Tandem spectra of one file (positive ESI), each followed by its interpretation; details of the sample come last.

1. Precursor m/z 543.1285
**>30%** 357.075 [C22H13O5+ (loss of C8H10O5)], 347.091 [C21H15O5+ (loss of C9H8O5)], 239.033, 179.034 [C9H7O4+]
**5-30%** 543.128 [precursor], 525.117 [C30H21O9+ (loss of H2O)], 345.075 [C21H13O5+ (loss of C9H10O5)], 229.049 [C13H9O4+], 153.018 [C7H5O4+], 151.039 [C8H7O3+], 123.044 [C7H7O2+], 121.029 [C7H5O2+]
**<5%** 319.096 [C20H15O4+], 119.049 [C8H7O+]
The ion is C30H23O10+. CE 27.5.

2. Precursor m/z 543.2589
**>30%** 137.060 [C8H9O2+]
**<5%** 181.086, 163.076, 122.036
Best formula C30H38O9 as [M+H]+; not identified further. CE 27.5.

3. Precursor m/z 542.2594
**>30%** 165.091 [C10H13O2+], 137.060 [C8H9O2+]
**5-30%** 133.065 [C9H9O+], 105.070 [C8H9+]
**<5%** 345.169, 181.086 [C10H13O3+], 122.036, 85.029
Ion C26H40NO11+, likely [M+NH4]+ of C26H36O11; structure open. CE 27.5.
Ranked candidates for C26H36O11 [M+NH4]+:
Secoisolariciresinol monoglucoside, COc1cc(CC(CO)C(COC2OC(CO)C(O)C(O)C2O)Cc2ccc(O)c(OC)c2)ccc1O (0.30)
COc1cc(CC(CO)C(CO)Cc2ccc(OC3OC(CO)C(O)C(O)C3O)c(OC)c2)ccc1O (0.09)
other (0.61)

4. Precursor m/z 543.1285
**>30%** 153.018 [C7H5O4+], 137.060 [C8H9O2+]
**5-30%** 423.070 [C22H15O9+ (loss of C8H8O)], 297.039 [C16H9O6+], 271.060 [C15H11O5+], 177.054 [C10H9O3+], 171.029 [C7H7O5+], 159.044 [C10H7O2+], 133.065 [C9H9O+]
**<5%** 187.039 [C11H7O3+], 147.044 [C9H7O2+], 131.049, 122.036, 67.018
Ion C30H23O10+, likely [M+H]+ of C30H22O10; structure open. CE 27.5.
Ranked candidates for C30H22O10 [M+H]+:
Tetrahydroamentoflavone, O=C1CC(c2ccc(O)c(-c3c(O)cc(O)c4c3OC(c3ccc(O)cc3)CC4=O)c2)Oc2cc(O)cc(O)c21 (0.26)
O=C1CC(c2ccc(O)cc2)Oc2c1c(O)cc(O)c2C1C(=O)c2c(O)cc(O)cc2OC1c1ccc(O)cc1 (0.12)
O=C1CC(c2ccc(O)c(-c3c(O)cc4c(c3O)C(=O)CC(c3ccc(O)cc3)O4)c2)Oc2cc(O)cc(O)c21 (0.09)
O=C1CC(c2ccc(Oc3c(O)cc4c(c3O)C(=O)CC(c3ccc(O)cc3)O4)cc2)Oc2cc(O)cc(O)c21 (0.06)
other (0.47)

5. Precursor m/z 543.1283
**>30%** 543.128 [precursor], 391.117 [C23H19O6+ (loss of C7H4O4)], 271.060 [C15H11O5+], 171.029, 153.018 [C7H5O4+], 147.044 [C9H7O2+]
**5-30%** 423.070 [C22H15O9+ (loss of C8H8O)], 185.008, 179.034 [C9H7O4+], 139.003, 123.044, 119.049, 68.998, 67.019
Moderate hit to Binaringenin, Oc1ccc(C2CC(=O)c3c(O)cc(O)cc3O2)cc1-c1cc(C2CC(=O)c3c(O)cc(O)cc3O2)ccc1O; C30H22O10 as [M+H]+. The formula is firmer than the structure. CE 27.5.

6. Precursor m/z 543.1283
**>30%** 543.127 [precursor], 391.117 [C23H19O6+ (loss of C7H4O4)], 271.060 [C15H11O5+], 171.029, 153.018 [C7H5O4+], 147.044 [C9H7O2+]
**5-30%** 423.069, 185.008, 179.034 [C9H7O4+], 139.002, 123.044, 119.049, 68.998, 67.019
Formula C30H22O10, ion [M+H]+. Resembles Binaringenin (O=C1CC(c2ccc(O)c(-c3cc(C4CC(=O)c5c(O)cc(O)cc5O4)ccc3O)c2)Oc2cc(O)cc(O)c21) but not peak for peak; possibly an isomer. CE 27.5.

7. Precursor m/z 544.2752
**>30%** 265.122 [C18H17O2+], 247.111 [C18H15O+], 219.081 [C16H11O+], 177.091 [C11H13O2+], 151.075 [C9H11O2+], 147.080 [C10H11O+], 133.065 [C9H9O+], 85.029 [C4H5O2+]
**5-30%** 315.159, 297.148 [C19H21O3+], 195.101 [C11H15O3+], 175.075 [C11H11O2+], 137.060 [C8H9O2+], 91.055 [C7H7+]
Ion C26H42NO11+, likely [M+NH4]+ of C26H38O11; structure open. CE 27.5.

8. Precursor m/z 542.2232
**>30%** 120.081 [C8H10N+]
**5-30%** 166.086 [C9H12NO2+], 103.054 [C8H7+]
**<5%** 147.044, 131.049, 107.049
Ion formula probably C25H36NO12+. CE 27.5.

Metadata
Source given for the study: Cycas revoluta
Acquired on: Q Exactive
Data set: Reference metabolome of Cycas revoluta, several tissues, redundant spectra removed
